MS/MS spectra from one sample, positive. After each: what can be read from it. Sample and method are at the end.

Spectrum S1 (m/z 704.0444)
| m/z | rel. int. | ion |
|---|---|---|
| 331.0007 | 57 |  |
| 455.9917 | 65 |  |
| 477.9931 | 57 |  |
| 522.8148 | 56 |  |
| 535.9575 | 61 | C13H11ClNO20+ |
| 595.9731 | 62 |  |
| 602.0375 | 207 |  |
| 643.9605 | 79 |  |
| 644.0115 | 999 | C18H18ClF3NO19+ |
| 645.0162 | 107 |  |
| 685.9756 | 55 |  |
Call: Formula C19H21ClF3N3O20 ([M+H]+), rings plus double bonds: 9. No structure assigned. RT = 166 s

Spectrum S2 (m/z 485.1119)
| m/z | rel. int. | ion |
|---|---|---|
| 108.0853 | 53 |  |
| 155.1131 | 47 |  |
| 159.0329 | 63 | C7H5FN2Na+ |
| 169.0325 | 52 |  |
| 220.9924 | 58 |  |
| 224.8795 | 52 |  |
| 225.0391 | 85 |  |
| 227.0345 | 79 |  |
| 239.9265 | 50 |  |
| 263.2439 | 50 |  |
| 301.0508 | 53 |  |
| 317.1178 | 58 |  |
| 341.2467 | 64 |  |
| 390.0642 | 55 |  |
| 421.0428 | 63 |  |
| 453.2098 | 48 |  |
| 481.5307 | 52 |  |
| 485.1112 | 999 | C23H21F3N2NaO3S+ (precursor) |
Call: Ion formula C23H21F3N2NaO3S+; adduct and structure open. This ion alone may not settle the call. (p = 0.90). RT = 428 s

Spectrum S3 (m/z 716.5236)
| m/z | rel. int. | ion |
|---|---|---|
| 95.0860 | 63 | C7H11+ |
| 97.1027 | 36 |  |
| 109.1054 | 28 |  |
| 111.1134 | 30 |  |
| 121.1041 | 24 |  |
| 123.1189 | 50 |  |
| 135.1169 | 40 | C10H15+ |
| 151.1550 | 28 |  |
| 175.1496 | 61 |  |
| 184.0732 | 190 | C5H15NO4P+ |
| 190.1780 | 29 |  |
| 239.2377 | 133 | C16H31O+ |
| 240.2412 | 51 |  |
| 263.2369 | 100 | C18H31O+ |
| 264.2419 | 42 |  |
| 265.2530 | 56 | C18H33O+ |
| 282.2781 | 56 | C18H36NO+ |
| 283.2870 | 29 |  |
| 306.2796 | 83 | C20H36NO+ |
| 313.2752 | 59 | C19H37O3+ |
| 337.2724 | 105 | C21H37O3+ |
| 339.2860 | 26 |  |
| 575.5035 | 999 | C37H67O4+ |
| 576.5047 | 376 |  |
| 577.5120 | 151 |  |
| 578.5188 | 35 |  |
| 599.5071 | 54 |  |
| 621.4827 | 108 |  |
Call: Ion formula C39H75NO8P+; adduct and structure open. (p = 1.00). RT = 486 s

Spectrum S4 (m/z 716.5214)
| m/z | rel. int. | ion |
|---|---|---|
| 95.0892 | 57 |  |
| 109.1011 | 56 | C8H13+ |
| 121.1054 | 28 |  |
| 123.1164 | 28 |  |
| 137.1320 | 41 | C10H17+ |
| 147.1146 | 33 |  |
| 149.1314 | 22 |  |
| 161.1311 | 40 |  |
| 184.0731 | 123 | C5H15NO4P+ |
| 239.2350 | 101 |  |
| 240.2397 | 46 |  |
| 245.2295 | 28 |  |
| 248.2382 | 29 |  |
| 263.2420 | 80 |  |
| 265.2516 | 29 |  |
| 282.2785 | 79 | C18H36NO+ |
| 306.2757 | 102 |  |
| 313.2759 | 69 | C19H37O3+ |
| 319.2685 | 20 |  |
| 337.2734 | 54 | C21H37O3+ |
| 575.5040 | 999 | C37H67O4+ |
| 576.5071 | 377 |  |
| 577.5193 | 190 | C37H69O4+ |
| 578.5132 | 28 |  |
| 599.5061 | 36 |  |
| 600.5099 | 35 |  |
| 621.4734 | 50 |  |
Call: Ion formula C39H75NO8P+; adduct and structure open. (p = 1.00). RT = 487 s

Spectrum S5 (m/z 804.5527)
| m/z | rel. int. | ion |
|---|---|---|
| 125.0089 | 20 |  |
| 146.9829 | 485 | C2H5NaO4P+ |
| 158.9845 | 20 |  |
| 184.0741 | 999 |  |
| 185.0669 | 45 |  |
| 263.2431 | 30 |  |
| 283.9985 | 86 |  |
| 284.9961 | 25 |  |
| 341.1308 | 28 |  |
| 438.2142 | 21 |  |
| 465.2390 | 78 |  |
| 502.3299 | 21 |  |
| 502.4957 | 25 |  |
| 524.3146 | 23 |  |
| 599.5011 | 74 |  |
| 600.4939 | 68 |  |
| 621.4299 | 31 |  |
| 621.4854 | 323 |  |
| 622.4902 | 99 |  |
| 623.4938 | 39 |  |
| 624.4910 | 20 |  |
| 673.4631 | 25 |  |
| 745.4785 | 140 | C41H71NaO8P+ |
| 746.4855 | 42 |  |
| 747.4933 | 31 |  |
| 804.5596 | 159 | C44H80NNaO8P+ (precursor) |
Call: Ion formula C44H80NNaO8P+; adduct and structure open. Likely class: Glycerophospholipids. (p = 0.98). RT = 489 s

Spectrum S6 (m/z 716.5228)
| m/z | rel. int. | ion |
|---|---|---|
| 95.0876 | 48 |  |
| 109.1026 | 36 |  |
| 121.1026 | 49 |  |
| 123.1177 | 49 | C9H15+ |
| 137.1348 | 29 |  |
| 161.1335 | 34 |  |
| 184.0717 | 39 |  |
| 189.1643 | 27 |  |
| 239.2379 | 103 | C16H31O+ |
| 245.2280 | 29 |  |
| 263.2375 | 97 | C18H31O+ |
| 282.2763 | 26 |  |
| 306.2772 | 88 |  |
| 313.2703 | 49 |  |
| 337.2710 | 41 |  |
| 575.5034 | 999 | C37H67O4+ |
| 576.5064 | 425 |  |
| 577.5096 | 123 |  |
| 578.5207 | 21 |  |
Call: PE 34:2, C39H74NO8P, [M+H]+; phosphatidylethanolamine by its class-specific fragments. RT = 494 s

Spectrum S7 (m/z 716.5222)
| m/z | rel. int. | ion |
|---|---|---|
| 95.0876 | 76 |  |
| 97.1015 | 30 |  |
| 107.0877 | 32 |  |
| 109.1024 | 59 |  |
| 121.1004 | 20 |  |
| 123.1175 | 59 | C9H15+ |
| 133.1011 | 23 |  |
| 135.1173 | 30 |  |
| 137.1312 | 41 |  |
| 147.1154 | 28 |  |
| 149.1321 | 35 |  |
| 175.1476 | 26 |  |
| 184.0757 | 53 | C12H10NO+ |
| 239.2364 | 91 | C16H31O+ |
| 263.2374 | 98 | C18H31O+ |
| 264.2366 | 28 |  |
| 282.2740 | 59 |  |
| 306.2767 | 70 |  |
| 313.2710 | 49 |  |
| 337.2703 | 57 |  |
| 338.2747 | 20 |  |
| 575.5028 | 999 | C37H67O4+ |
| 576.5064 | 443 |  |
| 577.5078 | 179 |  |
| 578.5131 | 32 |  |
| 599.5096 | 28 |  |
| 621.4810 | 26 |  |
Call: Ion formula C39H75NO8P+; adduct and structure open. (p = 1.00). RT = 495 s

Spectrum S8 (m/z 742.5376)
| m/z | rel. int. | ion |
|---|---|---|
| 95.0891 | 33 |  |
| 97.1035 | 23 |  |
| 121.1023 | 48 | C9H13+ |
| 123.1192 | 38 |  |
| 135.1185 | 73 |  |
| 149.1327 | 45 | C11H17+ |
| 161.1355 | 27 |  |
| 163.1497 | 30 |  |
| 164.0104 | 30 |  |
| 184.0728 | 108 | C5H15NO4P+ |
| 247.2365 | 22 |  |
| 263.2376 | 89 | C18H31O+ |
| 265.2542 | 115 | C18H33O+ |
| 306.2787 | 76 | C20H36NO+ |
| 308.2950 | 42 | C20H38NO+ |
| 337.2723 | 55 |  |
| 339.2863 | 56 |  |
| 598.4904 | 27 |  |
| 599.4966 | 24 |  |
| 600.5012 | 22 |  |
| 601.5183 | 999 | C39H69O4+ |
| 602.5218 | 408 |  |
| 603.5236 | 109 |  |
| 604.5321 | 28 |  |
| 605.5444 | 24 |  |
Call: Ion formula C41H77NO8P+; adduct and structure open. (p = 1.00). RT = 495 s

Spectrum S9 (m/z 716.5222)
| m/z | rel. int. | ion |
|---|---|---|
| 95.0874 | 88 |  |
| 109.1021 | 62 | C8H13+ |
| 121.1024 | 29 |  |
| 123.1170 | 50 | C9H15+ |
| 125.1314 | 21 |  |
| 133.1033 | 37 |  |
| 135.1159 | 44 |  |
| 137.1309 | 22 |  |
| 147.1172 | 22 |  |
| 161.1316 | 24 |  |
| 184.0746 | 78 | C5H15NO4P+ |
| 239.2354 | 104 |  |
| 240.2409 | 25 |  |
| 245.2249 | 32 |  |
| 263.2379 | 98 | C18H31O+ |
| 282.2777 | 32 |  |
| 306.2786 | 107 | C20H36NO+ |
| 307.2847 | 29 |  |
| 313.2720 | 63 |  |
| 337.2737 | 51 | C21H37O3+ |
| 338.2765 | 24 |  |
| 575.5028 | 999 | C37H67O4+ |
| 576.5067 | 337 |  |
| 577.5086 | 132 |  |
| 599.5016 | 22 |  |
Call: Ion formula C39H75NO8P+; adduct and structure open. (p = 1.00). RT = 497 s

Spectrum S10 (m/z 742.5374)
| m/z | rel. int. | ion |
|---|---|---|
| 95.0853 | 53 | C7H11+ |
| 107.0865 | 22 |  |
| 109.1040 | 22 |  |
| 121.1008 | 40 |  |
| 123.1176 | 44 | C9H15+ |
| 135.1176 | 70 | C10H15+ |
| 137.1330 | 23 |  |
| 147.1185 | 28 |  |
| 149.1336 | 54 | C11H17+ |
| 161.1338 | 21 |  |
| 164.0082 | 32 |  |
| 175.1474 | 31 |  |
| 184.0744 | 69 | C5H15NO4P+ |
| 247.2416 | 46 | C18H31+ |
| 263.2373 | 67 | C18H31O+ |
| 265.2528 | 124 | C18H33O+ |
| 266.2572 | 33 |  |
| 306.2781 | 56 | C20H36NO+ |
| 308.2956 | 50 | C20H38NO+ |
| 337.2703 | 56 |  |
| 338.2780 | 22 |  |
| 339.2926 | 44 |  |
| 598.4926 | 25 |  |
| 601.5190 | 999 | C39H69O4+ |
| 602.5231 | 426 |  |
| 603.5217 | 100 |  |
| 604.5278 | 23 |  |
| 605.5557 | 20 |  |
Call: Ion formula C41H77NO8P+; adduct and structure open. Likely class: Glycerophospholipids. (p = 0.99). RT = 497 s

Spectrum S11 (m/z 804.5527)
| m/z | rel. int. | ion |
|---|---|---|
| 109.1042 | 21 |  |
| 121.0985 | 24 |  |
| 146.9818 | 544 | C2H5NaO4P+ |
| 147.9867 | 24 |  |
| 164.9839 | 29 |  |
| 184.0352 | 21 |  |
| 184.0735 | 999 |  |
| 185.0755 | 46 |  |
| 263.2355 | 38 |  |
| 284.0035 | 27 |  |
| 599.5052 | 87 |  |
| 600.5059 | 75 |  |
| 621.4890 | 344 |  |
| 622.4879 | 93 |  |
| 623.4847 | 42 |  |
| 745.4839 | 184 |  |
| 746.4891 | 62 |  |
| 747.4756 | 47 |  |
| 786.5987 | 32 |  |
| 804.5489 | 115 | C44H80NNaO8P+ (precursor) |
Call: Ion formula C44H80NNaO8P+; adduct and structure open. (p = 0.98). RT = 497 s

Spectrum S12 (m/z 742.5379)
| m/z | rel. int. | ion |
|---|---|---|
| 95.0875 | 39 |  |
| 97.1031 | 21 |  |
| 109.1017 | 54 | C8H13+ |
| 121.1025 | 31 |  |
| 123.1189 | 36 |  |
| 125.0988 | 21 |  |
| 133.1033 | 21 |  |
| 135.1185 | 92 |  |
| 137.1339 | 26 |  |
| 149.1320 | 40 | C11H17+ |
| 161.1351 | 21 |  |
| 164.0090 | 27 |  |
| 165.1619 | 25 |  |
| 184.0750 | 58 | C12H10NO+ |
| 247.2442 | 46 |  |
| 263.2379 | 105 | C18H31O+ |
| 265.2532 | 121 | C18H33O+ |
| 266.2571 | 29 |  |
| 306.2807 | 74 | C20H36NO+ |
| 308.2929 | 52 |  |
| 337.2726 | 36 |  |
| 339.2877 | 70 |  |
| 599.4975 | 38 |  |
| 601.5170 | 999 | C39H69O4+ |
| 602.5223 | 404 |  |
| 603.5256 | 99 |  |
| 604.5375 | 31 |  |
| 605.5430 | 25 |  |
Call: Ion formula C41H77NO8P+; adduct and structure open. Likely class: Glycerophospholipids. (p = 1.00). RT = 498 s

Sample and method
Acquired on: maXis
Method: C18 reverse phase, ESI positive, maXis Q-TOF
Run type: blank
Project: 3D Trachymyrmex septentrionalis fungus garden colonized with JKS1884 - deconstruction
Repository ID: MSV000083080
